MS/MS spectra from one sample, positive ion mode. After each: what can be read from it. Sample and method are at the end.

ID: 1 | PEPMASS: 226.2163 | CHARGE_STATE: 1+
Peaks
55.0547:130 = C4H7+ (loss of C10H21NO)
57.0703:153 = C4H9+ (loss of C10H19NO)
67.0546:130 = C5H7+ (loss of C9H21NO)
81.0700:438 = C6H9+ (loss of C8H19NO)
83.0856:272 = C6H11+ (loss of C8H17NO)
86.0599:140 = C4H8NO+ (loss of C10H20)
93.0695:158 = C7H9+ (loss of C7H19NO)
95.0854:421 = C7H11+ (loss of C7H17NO)
97.1011:206 = C7H13+ (loss of C7H15NO)
100.0753:401 = C5H10NO+ (loss of C9H18)
107.0854:262 = C8H11+ (loss of C6H17NO)
111.0804:114 = C7H11O+ (loss of C7H17N)
121.1008:252 = C9H13+ (loss of C5H15NO)
123.0804:176 = C8H11O+ (loss of C6H17N)
163.1479:393 = C12H19+ (loss of C2H9NO)
180.1746:845 = C12H22N+ (loss of C2H6O)
208.1699:120
226.2156:1000 = precursor
//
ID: Ion formula C14H28NO+; adduct and structure open. RT 10.2 min.

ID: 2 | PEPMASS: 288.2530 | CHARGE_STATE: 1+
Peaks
73.0286:150 = C3H5O2+
83.0855:494 = C6H11+
88.0754:102 = C4H10NO+
100.1121:214 = C6H14N+ (loss of C10H20O3)
102.0549:107 = C4H8NO2+ (loss of C12H26O)
106.0860:86 = C4H12NO2+ (loss of C12H22O)
116.0705:440 = C5H10NO2+ (loss of C11H24O)
118.1224:1000 = C6H16NO+ (loss of C10H18O2)
144.1017:75 = C7H14NO2+ (loss of C9H20O)
171.0144:113
208.8831:258
226.8930:439
236.8778:152
254.8888:97
264.8733:141
270.2426:388 = C16H32NO2+ (loss of H2O)
282.8826:97
288.2532:851 = precursor
//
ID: C16H34NO3+; most likely C16H33NO3 as [M+H]+. No structure assigned. RT 10.4 min.

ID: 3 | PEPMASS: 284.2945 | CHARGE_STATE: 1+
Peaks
99.0803:237 = C6H11O+ (loss of C12H27N)
142.0525:50
186.2215:77 = C12H28N+ (loss of C6H10O)
206.9895:49
257.0711:45
275.9544:44
284.2949:1000 = precursor
//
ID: Ion formula C18H38NO+; adduct and structure open. RT 10.3 min.

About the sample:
Acquired on: Q Exactive
Run type: blank
Method: positive mode, C18 column, Q Exactive
Dataset: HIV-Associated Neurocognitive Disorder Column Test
Keywords: HIV, plasma, CSF, C18, C18 polar
